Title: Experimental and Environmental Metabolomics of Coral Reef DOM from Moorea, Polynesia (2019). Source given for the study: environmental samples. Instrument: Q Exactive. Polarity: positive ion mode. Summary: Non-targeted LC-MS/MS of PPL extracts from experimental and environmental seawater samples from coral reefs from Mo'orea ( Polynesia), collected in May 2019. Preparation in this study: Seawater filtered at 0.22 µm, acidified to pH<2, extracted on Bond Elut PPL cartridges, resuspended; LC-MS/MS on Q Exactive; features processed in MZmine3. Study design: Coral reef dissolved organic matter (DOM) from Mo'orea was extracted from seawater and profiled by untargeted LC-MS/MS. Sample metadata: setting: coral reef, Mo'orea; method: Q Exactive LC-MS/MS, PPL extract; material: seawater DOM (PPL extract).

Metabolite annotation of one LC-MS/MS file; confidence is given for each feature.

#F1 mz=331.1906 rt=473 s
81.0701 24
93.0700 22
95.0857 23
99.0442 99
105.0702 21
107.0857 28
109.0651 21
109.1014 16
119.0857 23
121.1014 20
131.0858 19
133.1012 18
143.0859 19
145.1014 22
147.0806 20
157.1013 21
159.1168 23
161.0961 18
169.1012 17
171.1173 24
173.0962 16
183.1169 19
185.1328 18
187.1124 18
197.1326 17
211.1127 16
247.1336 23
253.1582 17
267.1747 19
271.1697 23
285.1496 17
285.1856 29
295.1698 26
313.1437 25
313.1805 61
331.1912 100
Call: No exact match. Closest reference: Corticosterone, CC12CCC(=O)C=C1CCC1C2C(O)CC2(C)C(C(=O)CO)CCC12 ([M+H-H2O]+ 329.2111), shifted by +1.9793 (+O -CH2). That gives C20H27O4+. Treat the relationship as a lead only.
Assigned peaks: 331.1912 precursor; 313.1805 C20H25O3+ (loss of H2O); 295.1698 C20H23O2+ (loss of 2 H2O); 271.1697 C18H23O2+ (loss of C2H4O2); 253.1582 C18H21O+ (loss of C2H6O3); 211.1127 C15H15O+ (loss of C5H12O3); 197.1326 C15H17+ (loss of C5H10O4); 187.1124 C13H15O+ (loss of C7H12O3); 183.1169 C14H15+ (loss of C6H12O4); 173.0962 C12H13O+ (loss of C8H14O3); 171.1173 C13H15+ (loss of C7H12O4); 169.1012 C13H13+ (loss of C7H14O4); 161.0961 C11H13O+ (loss of C9H14O3); 159.1168 C12H15+ (loss of C8H12O4); 157.1013 C12H13+ (loss of C8H14O4); 147.0806 C10H11O+ (loss of C10H16O3); 145.1014 C11H13+ (loss of C9H14O4); 143.0859 C11H11+ (loss of C9H16O4); 133.1012 C10H13+ (loss of C10H14O4); 131.0858 C10H11+; 119.0857 C9H11+; 109.0651 C7H9O+; 107.0857 C8H11+; 105.0702 C8H9+; 99.0442 C5H7O2+; 95.0857 C7H11+; 93.0700 C7H9+; 81.0701 C6H9+

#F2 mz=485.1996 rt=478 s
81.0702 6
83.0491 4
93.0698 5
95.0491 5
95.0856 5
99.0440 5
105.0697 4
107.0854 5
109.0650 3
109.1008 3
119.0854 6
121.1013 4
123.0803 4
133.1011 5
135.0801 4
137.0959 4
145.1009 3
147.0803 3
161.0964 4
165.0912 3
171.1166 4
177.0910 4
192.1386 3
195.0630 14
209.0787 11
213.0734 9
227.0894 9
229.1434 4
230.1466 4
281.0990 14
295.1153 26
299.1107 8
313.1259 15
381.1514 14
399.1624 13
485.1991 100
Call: Likely formula C21H34O11 ([M+Na]+, ion C21H34NaO11+).
Assigned peaks: 485.1991 precursor; 399.1624 C17H28NaO9+ (loss of C4H6O2); 381.1514 C17H26NaO8+ (loss of C4H8O3); 313.1259 C13H22NaO7+ (loss of C8H12O4); 299.1107 C12H20NaO7+ (loss of C9H14O4); 295.1153 C13H20NaO6+ (loss of C8H14O5); 281.0990 C12H18NaO6+; 229.1434 C12H21O4+; 227.0894 C9H16NaO5+; 213.0734 C8H14NaO5+; 209.0787 C9H14NaO4+; 195.0630 C8H12NaO4+; 177.0910 C11H13O2+; 171.1166 C13H15+; 165.0912 C10H13O2+; 161.0964 C11H13O+; 147.0803 C10H11O+; 145.1009 C11H13+; 137.0959 C9H13O+; 135.0801 C9H11O+; 133.1011 C10H13+; 123.0803 C8H11O+; 121.1013 C9H13+; 119.0854 C9H11+; 109.1008 C8H13+; 109.0650 C7H9O+; 107.0854 C8H11+; 105.0697 C8H9+; 99.0440 C5H7O2+; 95.0856 C7H11+; 95.0491 C6H7O+; 93.0698 C7H9+; 83.0491 C5H7O+; 81.0702 C6H9+
Structure candidates for C21H34O11 [M+Na]+, most likely first: COC(=O)CC(C)OC(=O)CC(C)OC(=O)CC(C)OC(=O)CC(C)OC(=O)CC(C)O (in silico) 13%; something else 87%

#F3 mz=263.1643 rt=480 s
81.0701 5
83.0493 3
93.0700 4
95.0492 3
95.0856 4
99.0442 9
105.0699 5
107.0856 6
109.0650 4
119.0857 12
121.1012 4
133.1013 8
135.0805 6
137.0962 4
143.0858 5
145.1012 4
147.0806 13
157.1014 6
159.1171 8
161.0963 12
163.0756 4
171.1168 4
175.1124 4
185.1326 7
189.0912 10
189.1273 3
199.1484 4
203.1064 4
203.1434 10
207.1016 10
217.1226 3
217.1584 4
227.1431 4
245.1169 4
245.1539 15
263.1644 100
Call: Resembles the [M+H]+ spectrum of Damsin (C=C1C(=O)OC2C1CCC(C)C1CCC(=O)C12C, m/z 249.1485); the precursor differs by +CH2. So [M+H]+ of C16H22O3. Treat the relationship as a lead only.
Assigned peaks: 263.1644 precursor; 245.1539 C16H21O2+ (loss of H2O); 227.1431 C16H19O+ (loss of 2 H2O); 217.1584 C15H21O+ (loss of CH2O2); 203.1434 C14H19O+ (loss of C2H4O2); 203.1064 C13H15O2+ (loss of C3H8O); 199.1484 C15H19+ (loss of CH2O2 + H2O); 189.1273 C13H17O+ (loss of C3H6O2); 189.0912 C12H13O2+ (loss of C4H10O); 185.1326 C14H17+ (loss of C2H6O3); 175.1124 C12H15O+ (loss of C4H8O2); 171.1168 C13H15+ (loss of C3H8O3); 161.0963 C11H13O+ (loss of C5H10O2); 159.1171 C12H15+ (loss of C4H8O3); 157.1014 C12H13+ (loss of C4H10O3); 147.0806 C10H11O+ (loss of C6H12O2); 145.1012 C11H13+ (loss of C5H10O3); 143.0858 C11H11+ (loss of C5H12O3); 137.0962 C9H13O+ (loss of C7H10O2); 135.0805 C9H11O+ (loss of C7H12O2); 133.1013 C10H13+ (loss of C6H10O3); 121.1012 C9H13+ (loss of C7H10O3); 119.0857 C9H11+ (loss of C7H12O3); 109.0650 C7H9O+ (loss of C9H14O2); 107.0856 C8H11+ (loss of C8H12O3); 105.0699 C8H9+ (loss of C8H14O3); 95.0856 C7H11+ (loss of C9H12O3); 93.0700 C7H9+ (loss of C9H14O3); 81.0701 C6H9+ (loss of C10H14O3)

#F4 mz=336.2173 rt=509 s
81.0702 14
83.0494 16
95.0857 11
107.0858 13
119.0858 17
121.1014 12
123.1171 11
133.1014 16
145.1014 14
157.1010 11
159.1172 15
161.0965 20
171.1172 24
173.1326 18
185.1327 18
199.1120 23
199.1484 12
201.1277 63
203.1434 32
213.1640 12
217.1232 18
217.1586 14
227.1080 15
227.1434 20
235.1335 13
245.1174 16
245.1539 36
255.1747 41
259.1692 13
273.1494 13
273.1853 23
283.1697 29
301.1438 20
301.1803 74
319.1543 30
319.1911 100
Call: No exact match. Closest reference: parthenolide, C=C1C(=O)OC2C1CCC(C)=CCCC1(C)OC21 ([M+NH4]+ 266.1751), shifted by +70.0419 (+C4H6O). Ion C19H30NO4+, neutral C19H26O4. The scaffold is a hypothesis.
Assigned peaks: 319.1911 C19H27O4+ (loss of NH3); 301.1803 C19H25O3+ (loss of H2O + NH3); 283.1697 C19H23O2+ (loss of 2 H2O + NH3); 273.1853 C18H25O2+ (loss of CH5NO2); 273.1494 C17H21O3+ (loss of C2H9NO); 259.1692 C17H23O2+ (loss of C2H7NO2); 255.1747 C18H23O+ (loss of CH7NO3); 245.1539 C16H21O2+ (loss of C3H9NO2); 227.1434 C16H19O+ (loss of C3H11NO3); 217.1586 C15H21O+ (loss of C4H9NO3); 217.1232 C14H17O2+ (loss of C5H13NO2); 203.1434 C14H19O+ (loss of C5H11NO3); 201.1277 C14H17O+ (loss of C5H13NO3); 185.1327 C14H17+ (loss of C5H13NO4); 171.1172 C13H15+ (loss of C6H15NO4); 161.0965 C11H13O+ (loss of C8H17NO3); 159.1172 C12H15+ (loss of C7H15NO4); 157.1010 C12H13+ (loss of C7H17NO4); 145.1014 C11H13+ (loss of C8H17NO4); 133.1014 C10H13+; 121.1014 C9H13+; 119.0858 C9H11+; 107.0858 C8H11+; 95.0857 C7H11+; 81.0702 C6H9+

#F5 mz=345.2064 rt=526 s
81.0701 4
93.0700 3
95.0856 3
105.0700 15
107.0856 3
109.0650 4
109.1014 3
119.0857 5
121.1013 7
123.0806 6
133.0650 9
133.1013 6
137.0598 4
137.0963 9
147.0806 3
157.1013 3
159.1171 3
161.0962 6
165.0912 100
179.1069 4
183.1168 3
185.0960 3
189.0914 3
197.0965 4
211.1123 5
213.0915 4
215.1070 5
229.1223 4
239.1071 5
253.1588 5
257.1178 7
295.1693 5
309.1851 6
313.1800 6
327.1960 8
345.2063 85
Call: The ion is C21H29O4+.
Assigned peaks: 345.2063 precursor; 327.1960 C21H27O3+ (loss of H2O); 313.1800 C20H25O3+ (loss of CH4O); 309.1851 C21H25O2+ (loss of 2 H2O); 295.1693 C20H23O2+ (loss of CH6O2); 257.1178 C16H17O3+ (loss of C5H12O); 253.1588 C18H21O+ (loss of C3H8O3); 229.1223 C15H17O2+ (loss of C6H12O2); 215.1070 C14H15O2+ (loss of C7H14O2); 211.1123 C15H15O+ (loss of C6H14O3); 179.1069 C11H15O2+ (loss of C10H14O2); 165.0912 C10H13O2+ (loss of C11H16O2); 161.0962 C11H13O+ (loss of C10H16O3); 137.0963 C9H13O+; 133.1013 C10H13+; 133.0650 C9H9O+; 123.0806 C8H11O+; 121.1013 C9H13+; 119.0857 C9H11+; 105.0700 C8H9+; 81.0701 C6H9+
